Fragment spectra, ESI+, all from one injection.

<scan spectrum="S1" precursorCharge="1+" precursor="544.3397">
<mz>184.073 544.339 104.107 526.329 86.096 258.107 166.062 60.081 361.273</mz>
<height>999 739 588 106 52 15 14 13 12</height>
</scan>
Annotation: Fragments are those of a lysophosphatidylcholine. Mass fits LPC 20:4, C28H50NO7P, as [M+H]+. The chain is known only by its carbons and double bonds. tR 62 s.
Fragment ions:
  86.096 = C5H12N+
  104.107 = C5H14NO+
  184.073 = C5H15NO4P+
  526.329 = C28H49NO6P+ (H2O lost)
  544.339 = C28H51NO7P+ (precursor)

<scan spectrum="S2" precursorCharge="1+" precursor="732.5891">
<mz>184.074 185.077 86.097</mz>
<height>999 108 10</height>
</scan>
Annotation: Ion C41H83NO7P+, likely [M+H]+ of C41H82NO7P; structure open. Class: Glycerophospholipids. tR 68 s.
Fragment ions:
  184.074 = C5H15NO4P+

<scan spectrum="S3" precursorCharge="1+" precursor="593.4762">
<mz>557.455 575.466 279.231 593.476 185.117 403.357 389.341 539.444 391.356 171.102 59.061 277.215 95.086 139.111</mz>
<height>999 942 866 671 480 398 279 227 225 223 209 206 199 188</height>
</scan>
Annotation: Tentative composition C36H65O6+. tR 85 s.
Fragment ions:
  95.086 = C7H11+
  171.102 = C9H15O3+
  185.117 = C10H17O3+
  277.215 = C18H29O2+
  279.231 = C18H31O2+
  389.341 = C26H45O2+
  391.356 = C26H47O2+
  403.357 = C27H47O2+
  539.444 = C36H59O3+ (3 H2O lost)
  557.455 = C36H61O4+ (2 H2O lost)
  575.466 = C36H63O5+ (H2O lost)
  593.476 = C36H65O6+ (precursor)

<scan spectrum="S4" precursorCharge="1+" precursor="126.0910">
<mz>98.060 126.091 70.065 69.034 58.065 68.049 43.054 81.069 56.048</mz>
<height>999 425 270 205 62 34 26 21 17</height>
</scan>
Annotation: Composition C7H12NO+; not identified further. tR 98 s.
Fragment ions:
  58.065 = C3H8N+ (C4H4O lost)
  69.034 = C4H5O+ (C3H7N lost)
  70.065 = C4H8N+ (C3H4O lost)
  98.060 = C5H8NO+ (C2H4 lost)
  126.091 = C7H12NO+ (precursor)
Ranked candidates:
  1-(3-hydroxypropyl)pyrrolidin-2-one, O=C1CCCN1CCCO as [M+H-H2O]+, p=29%
  1-prop-2-enylpyrrolidin-2-one, C=CCN1CCCC1=O as [M+H]+, p=3%
  other, p=68%

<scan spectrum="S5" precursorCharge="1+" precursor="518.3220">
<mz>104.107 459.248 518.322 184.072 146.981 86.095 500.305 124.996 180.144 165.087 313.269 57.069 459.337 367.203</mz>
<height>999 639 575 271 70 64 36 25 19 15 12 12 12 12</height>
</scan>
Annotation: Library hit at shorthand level: LPC 16:0 | C24H50NO7P | [M+Na]+. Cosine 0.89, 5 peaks. tR 99 s.
Fragment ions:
  104.107 = C5H14NO+
  146.981 = C2H5NaO4P+
  459.248 = C21H41NaO7P+ (C3H9N lost)
  518.322 = C24H50NNaO7P+ (precursor)

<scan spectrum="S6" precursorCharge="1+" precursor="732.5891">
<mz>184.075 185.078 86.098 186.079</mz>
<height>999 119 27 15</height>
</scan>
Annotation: Ion C41H83NO7P+, likely [M+H]+ of C41H82NO7P; structure open. Class: Glycerophospholipids. tR 107 s.
Fragment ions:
  184.075 = C12H10NO+

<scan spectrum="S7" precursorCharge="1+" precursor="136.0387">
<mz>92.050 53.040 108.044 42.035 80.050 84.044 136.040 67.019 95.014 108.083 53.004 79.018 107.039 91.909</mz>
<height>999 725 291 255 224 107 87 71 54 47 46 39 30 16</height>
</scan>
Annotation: Composition C7H6NO2+; not identified further. Class: Pyridines and derivatives. tR 113 s.
Fragment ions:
  80.050 = C5H6N+ (C2O2 lost)
  92.050 = C6H6N+ (CO2 lost)
  95.014 = C5H3O2+ (C2H3N lost)
  108.044 = C6H6NO+ (CO lost)
  136.040 = C7H6NO2+ (precursor)

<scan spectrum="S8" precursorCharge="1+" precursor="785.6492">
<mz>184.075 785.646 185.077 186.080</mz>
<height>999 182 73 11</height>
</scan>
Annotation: [M+H]+ of SM 40:2;O2, C45H89N2O6P. tR 114 s.
Fragment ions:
  184.075 = C12H10NO+
  785.646 = C45H90N2O6P+ (precursor)

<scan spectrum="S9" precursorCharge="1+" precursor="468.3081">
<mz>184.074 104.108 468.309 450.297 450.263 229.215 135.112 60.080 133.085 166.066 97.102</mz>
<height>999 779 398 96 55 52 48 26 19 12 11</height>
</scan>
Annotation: lysophosphatidylcholine; LPC 14:0; C22H46NO7P; [M+H]+. tR 122 s.
Fragment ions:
  104.108 = C5H14NO+
  184.074 = C5H15NO4P+
  229.215 = C14H29O2+
  450.297 = C22H45NO6P+ (H2O lost)
  468.309 = C22H47NO7P+ (precursor)

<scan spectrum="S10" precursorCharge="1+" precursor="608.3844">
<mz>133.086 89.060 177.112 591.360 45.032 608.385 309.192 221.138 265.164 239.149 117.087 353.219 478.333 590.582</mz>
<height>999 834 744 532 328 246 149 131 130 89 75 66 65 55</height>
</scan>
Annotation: [M+NH4]+ of C26H54O14: HO-PEG13-OH, OCCOCCOCCOCCOCCOCCOCCOCCOCCOCCOCCOCCOCCO, or an isomer much like it. Class: Organooxygen compounds. tR 126 s.
Fragment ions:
  89.060 = C4H9O2+
  133.086 = C6H13O3+
  177.112 = C8H17O4+
  221.138 = C10H21O5+
  239.149 = C10H23O6+
  265.164 = C12H25O6+
  309.192 = C14H29O7+
  591.360 = C26H55O14+ (NH3 lost)
  608.385 = C26H58NO14+ (precursor)
Ranked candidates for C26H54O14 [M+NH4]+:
  HO-PEG13-OH, OCCOCCOCCOCCOCCOCCOCCOCCOCCOCCOCCOCCOCCO, p=42%
  other, p=58%

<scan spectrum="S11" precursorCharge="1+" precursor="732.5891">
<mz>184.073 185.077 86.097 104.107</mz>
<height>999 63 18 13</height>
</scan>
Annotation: Ion C41H83NO7P+, likely [M+H]+ of C41H82NO7P; structure open. Class: Glycerophospholipids. tR 135 s.
Fragment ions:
  184.073 = C5H15NO4P+

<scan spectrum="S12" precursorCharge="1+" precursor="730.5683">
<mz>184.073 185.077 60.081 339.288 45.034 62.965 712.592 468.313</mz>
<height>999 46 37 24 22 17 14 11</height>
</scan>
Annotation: Composition C41H81NO7P+; not identified further. Class: Glycerophospholipids. tR 139 s.
Fragment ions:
  184.073 = C5H15NO4P+

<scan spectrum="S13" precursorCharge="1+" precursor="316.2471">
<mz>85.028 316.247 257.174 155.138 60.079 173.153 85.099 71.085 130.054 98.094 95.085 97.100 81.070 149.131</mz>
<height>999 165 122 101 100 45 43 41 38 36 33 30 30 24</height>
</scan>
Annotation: Lipid CAR 10:0 (C17H33NO4, [M+H]+), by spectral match. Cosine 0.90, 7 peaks. tR 143 s.
Fragment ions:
  71.085 = C5H11+
  81.070 = C6H9+
  85.028 = C4H5O2+
  95.085 = C7H11+
  257.174 = C14H25O4+ (C3H9N lost)
  316.247 = C17H34NO4+ (precursor)

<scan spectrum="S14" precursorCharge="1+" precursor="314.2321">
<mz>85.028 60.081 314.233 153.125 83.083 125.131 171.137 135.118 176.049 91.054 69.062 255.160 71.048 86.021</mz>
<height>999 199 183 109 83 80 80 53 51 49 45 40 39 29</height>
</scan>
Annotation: Lipid: CAR 10:1 (C17H31NO4, [M+H]+). The chain is known only by its carbons and double bonds. tR 151 s.
Fragment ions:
  60.081 = C3H10N+
  85.028 = C4H5O2+
  91.054 = C7H7+
  125.131 = C9H17+
  171.137 = C10H19O2+
  314.233 = C17H32NO4+ (precursor)

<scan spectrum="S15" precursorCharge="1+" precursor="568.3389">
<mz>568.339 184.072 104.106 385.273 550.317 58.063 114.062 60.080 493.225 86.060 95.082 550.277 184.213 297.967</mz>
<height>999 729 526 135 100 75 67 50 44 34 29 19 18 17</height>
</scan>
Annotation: Lipid: LPC 22:6 (C30H50NO7P, [M+H]+). tR 151 s.
Fragment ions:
  60.080 = C3H10N+
  86.060 = C4H8NO+
  104.106 = C5H14NO+
  184.072 = C5H15NO4P+
  568.339 = C30H51NO7P+ (precursor)

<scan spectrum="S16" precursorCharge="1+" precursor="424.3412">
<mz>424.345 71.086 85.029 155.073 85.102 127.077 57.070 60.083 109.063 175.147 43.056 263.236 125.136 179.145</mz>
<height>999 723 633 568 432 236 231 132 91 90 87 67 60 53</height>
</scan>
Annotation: Composition C25H46NO4+; not identified further. Class: Fatty Acyls. tR 157 s.
Fragment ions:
  57.070 = C4H9+
  71.086 = C5H11+
  85.029 = C4H5O2+
  85.102 = C6H13+
  155.073 = C11H9N+•
  175.147 = C13H19+
  263.236 = C18H31O+
  424.345 = C25H46NO4+ (precursor)

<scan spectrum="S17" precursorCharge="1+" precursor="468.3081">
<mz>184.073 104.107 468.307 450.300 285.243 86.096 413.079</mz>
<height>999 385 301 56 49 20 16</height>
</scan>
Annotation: lysophosphatidylcholine; LPC 14:0; C22H46NO7P; [M+H]+. tR 164 s.
Fragment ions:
  104.107 = C5H14NO+
  184.073 = C5H15NO4P+
  285.243 = C17H33O3+
  450.300 = C22H45NO6P+ (H2O lost)
  468.307 = C22H47NO7P+ (precursor)

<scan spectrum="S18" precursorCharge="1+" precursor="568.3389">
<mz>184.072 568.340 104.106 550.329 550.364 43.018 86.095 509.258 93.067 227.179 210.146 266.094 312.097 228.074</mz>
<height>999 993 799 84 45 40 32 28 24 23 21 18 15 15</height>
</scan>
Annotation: Fragments are those of a lysophosphatidylcholine. Mass fits LPC 22:6, C30H50NO7P, as [M+H]+. tR 186 s.
Fragment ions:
  43.018 = C2H3O+
  184.072 = C9H12O4+•
  550.329 = C30H49NO6P+ (H2O lost)
  568.340 = C30H51NO7P+ (precursor)

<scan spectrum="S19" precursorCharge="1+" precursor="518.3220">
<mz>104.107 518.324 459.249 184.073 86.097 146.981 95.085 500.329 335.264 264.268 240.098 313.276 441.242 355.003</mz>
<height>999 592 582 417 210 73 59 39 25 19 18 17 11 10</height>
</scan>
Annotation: C24H50NO7P, seen as [M+Na]+: LPC 16:0. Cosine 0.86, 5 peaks. tR 189 s.
Fragment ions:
  86.097 = C5H12N+
  104.107 = C5H14NO+
  146.981 = C2H5NaO4P+
  459.249 = C21H41NaO7P+ (C3H9N lost)
  518.324 = C24H50NNaO7P+ (precursor)

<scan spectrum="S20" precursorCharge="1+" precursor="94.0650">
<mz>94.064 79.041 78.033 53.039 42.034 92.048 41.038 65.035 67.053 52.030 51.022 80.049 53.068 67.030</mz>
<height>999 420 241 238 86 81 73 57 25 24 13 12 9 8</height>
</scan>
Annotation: Composition C6H8N+; not identified further. Class: Pyridines and derivatives. tR 198 s.
Fragment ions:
  41.038 = C3H5+ (C3H3N lost)
  42.034 = C2H4N+ (C4H4 lost)
  53.039 = C4H5+ (C2H3N lost)
  78.033 = C5H4N+ (CH4 lost)
  79.041 = C5H5N+•
  94.064 = C6H8N+ (precursor)

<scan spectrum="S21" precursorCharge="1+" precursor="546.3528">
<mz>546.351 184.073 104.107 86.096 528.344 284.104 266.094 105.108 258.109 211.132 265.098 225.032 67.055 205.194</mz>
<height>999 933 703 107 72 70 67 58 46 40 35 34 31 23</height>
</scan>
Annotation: LPC 20:3, C28H52NO7P, [M+H]+; lysophosphatidylcholine by its class-specific fragments. tR 223 s.
Fragment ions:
  86.096 = C5H12N+
  104.107 = C5H14NO+
  184.073 = C5H15NO4P+
  211.132 = C12H19O3+
  258.109 = C8H21NO6P+
  266.094 = C13H17NO3P+
  284.104 = C13H19NO4P+
  528.344 = C28H51NO6P+ (H2O lost)
  546.351 = C28H53NO7P+ (precursor)

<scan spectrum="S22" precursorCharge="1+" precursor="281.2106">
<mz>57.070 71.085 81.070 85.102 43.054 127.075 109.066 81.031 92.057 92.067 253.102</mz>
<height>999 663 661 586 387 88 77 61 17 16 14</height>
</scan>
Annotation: Composition C17H29O3+; not identified further. tR 228 s.
Fragment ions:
  43.054 = C3H7+
  57.070 = C4H9+
  71.085 = C5H11+
  81.070 = C6H9+
  85.102 = C6H13+
  109.066 = C7H9O+
  127.075 = C7H11O2+

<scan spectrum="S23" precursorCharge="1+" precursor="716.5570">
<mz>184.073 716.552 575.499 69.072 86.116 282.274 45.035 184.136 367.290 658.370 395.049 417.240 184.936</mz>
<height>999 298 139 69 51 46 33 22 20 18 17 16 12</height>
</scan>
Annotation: [M+H]+ of PC O-32:2, C40H78NO7P (rule-based lipid annotation). tR 242 s.
Fragment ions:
  184.073 = C5H15NO4P+
  716.552 = C40H79NO7P+ (precursor)

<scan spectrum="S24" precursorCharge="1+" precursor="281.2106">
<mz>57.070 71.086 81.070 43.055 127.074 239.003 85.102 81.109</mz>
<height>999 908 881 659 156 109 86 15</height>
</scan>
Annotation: Composition C17H29O3+; not identified further. tR 263 s.
Fragment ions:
  43.055 = C3H7+
  57.070 = C4H9+
  71.086 = C5H11+
  81.070 = C6H9+
  85.102 = C6H13+
  127.074 = C7H11O2+

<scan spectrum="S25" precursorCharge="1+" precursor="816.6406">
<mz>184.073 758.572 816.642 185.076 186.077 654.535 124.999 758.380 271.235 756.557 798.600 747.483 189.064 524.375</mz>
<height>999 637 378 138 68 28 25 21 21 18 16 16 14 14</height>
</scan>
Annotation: Lipid: PC 38:1 (C46H90NO8P, [M+H]+). tR 275 s.
Fragment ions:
  184.073 = C5H15NO4P+
  758.572 = C42H81NO8P+ (C4H10 lost)
  816.642 = C46H91NO8P+ (precursor)

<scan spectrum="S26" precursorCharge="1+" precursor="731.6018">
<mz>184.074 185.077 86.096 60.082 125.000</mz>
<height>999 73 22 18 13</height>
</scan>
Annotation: Level 3: SM 36:1;O2 | C41H83N2O6P | [M+H]+. tR 275 s.
Fragment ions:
  184.074 = C5H15NO4P+

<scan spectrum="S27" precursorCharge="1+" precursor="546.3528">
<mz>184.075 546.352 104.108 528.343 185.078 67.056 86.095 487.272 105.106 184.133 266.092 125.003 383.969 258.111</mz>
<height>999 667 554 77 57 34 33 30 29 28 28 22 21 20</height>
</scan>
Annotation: Fragments are those of a lysophosphatidylcholine. Mass fits LPC 20:3, C28H52NO7P, as [M+H]+. tR 283 s.
Fragment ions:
  104.108 = C5H14NO+
  184.075 = C12H10NO+
  528.343 = C28H51NO6P+ (H2O lost)
  546.352 = C28H53NO7P+ (precursor)

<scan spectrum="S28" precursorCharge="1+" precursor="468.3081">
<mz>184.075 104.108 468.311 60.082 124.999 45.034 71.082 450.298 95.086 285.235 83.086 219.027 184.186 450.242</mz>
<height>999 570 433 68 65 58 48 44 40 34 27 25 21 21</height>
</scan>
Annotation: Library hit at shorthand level: LPC 14:0 | C22H47NO7P | [M]+. (lysophosphatidylcholine). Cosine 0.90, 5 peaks. tR 290 s.
Fragment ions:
  104.108 = C5H14NO+
  124.999 = C2H6O4P+
  184.075 = C12H10NO+
  450.298 = C22H45NO6P+ (H2O lost)
  468.311 = C22H47NO7P+ (precursor)

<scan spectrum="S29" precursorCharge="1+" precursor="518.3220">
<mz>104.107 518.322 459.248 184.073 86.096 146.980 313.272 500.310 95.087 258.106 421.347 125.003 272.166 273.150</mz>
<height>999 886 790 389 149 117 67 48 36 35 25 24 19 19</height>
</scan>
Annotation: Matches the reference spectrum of LPC 16:0: C24H50NO7P, ion [M+Na]+. Class: lysophosphatidylcholine. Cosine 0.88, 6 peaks. tR 292 s.
Fragment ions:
  86.096 = C5H12N+
  104.107 = C5H14NO+
  313.272 = C19H37O3+
  459.248 = C21H41NaO7P+ (C3H9N lost)
  518.322 = C24H50NNaO7P+ (precursor)

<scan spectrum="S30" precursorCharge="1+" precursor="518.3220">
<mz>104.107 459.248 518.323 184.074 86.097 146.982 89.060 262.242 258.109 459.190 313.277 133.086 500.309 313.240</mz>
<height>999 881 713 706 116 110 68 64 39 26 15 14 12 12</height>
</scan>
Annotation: Level 3: C24H50NO7P | [M+Na]+ | LPC 16:0 or isomer. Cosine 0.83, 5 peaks. tR 292 s.
Fragment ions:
  86.097 = C5H12N+
  104.107 = C5H14NO+
  146.982 = C2H5NaO4P+
  459.248 = C21H41NaO7P+ (C3H9N lost)
  518.323 = C24H50NNaO7P+ (precursor)

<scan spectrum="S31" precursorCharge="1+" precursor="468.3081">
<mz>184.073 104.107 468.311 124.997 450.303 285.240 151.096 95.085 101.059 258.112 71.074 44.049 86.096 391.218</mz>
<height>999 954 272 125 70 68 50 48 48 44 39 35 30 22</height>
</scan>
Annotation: Lipid: LPC 14:0 (C22H46NO7P, [M+H]+). tR 293 s.
Fragment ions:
  95.085 = C7H11+
  101.059 = C5H9O2+
  104.107 = C5H14NO+
  151.096 = C6H15O4+
  184.073 = C5H15NO4P+
  258.112 = C8H21NO6P+
  285.240 = C17H33O3+
  468.311 = C22H47NO7P+ (precursor)

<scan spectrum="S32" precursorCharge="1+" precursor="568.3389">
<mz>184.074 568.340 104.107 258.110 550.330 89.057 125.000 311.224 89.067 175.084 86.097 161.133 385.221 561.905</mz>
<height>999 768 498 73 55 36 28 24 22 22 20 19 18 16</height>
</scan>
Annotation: Fragments are those of a lysophosphatidylcholine. Mass fits LPC 22:6, C30H50NO7P, as [M+H]+. The chain is known only by its carbons and double bonds. tR 296 s.
Fragment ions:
  104.107 = C5H14NO+
  184.074 = C5H15NO4P+
  258.110 = C8H21NO6P+
  550.330 = C30H49NO6P+ (H2O lost)
  568.340 = C30H51NO7P+ (precursor)

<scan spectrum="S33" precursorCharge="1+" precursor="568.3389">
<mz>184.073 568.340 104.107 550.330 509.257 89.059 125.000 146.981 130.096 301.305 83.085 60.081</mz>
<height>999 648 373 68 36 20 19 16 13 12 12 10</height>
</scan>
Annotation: Fragments are those of a lysophosphatidylcholine. Mass fits LPC 22:6, C30H50NO7P, as [M+H]+. tR 300 s.
Fragment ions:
  104.107 = C5H14NO+
  184.073 = C5H15NO4P+
  550.330 = C30H49NO6P+ (H2O lost)
  568.340 = C30H51NO7P+ (precursor)

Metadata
Organism: Homo sapiens
Acquired on: 6545 Q-TOF LC/MS
Study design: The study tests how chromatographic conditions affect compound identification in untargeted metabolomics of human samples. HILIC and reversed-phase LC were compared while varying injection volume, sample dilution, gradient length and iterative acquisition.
Sample metadata: gradient duration: 120 min; dose: 10 uL injection
Data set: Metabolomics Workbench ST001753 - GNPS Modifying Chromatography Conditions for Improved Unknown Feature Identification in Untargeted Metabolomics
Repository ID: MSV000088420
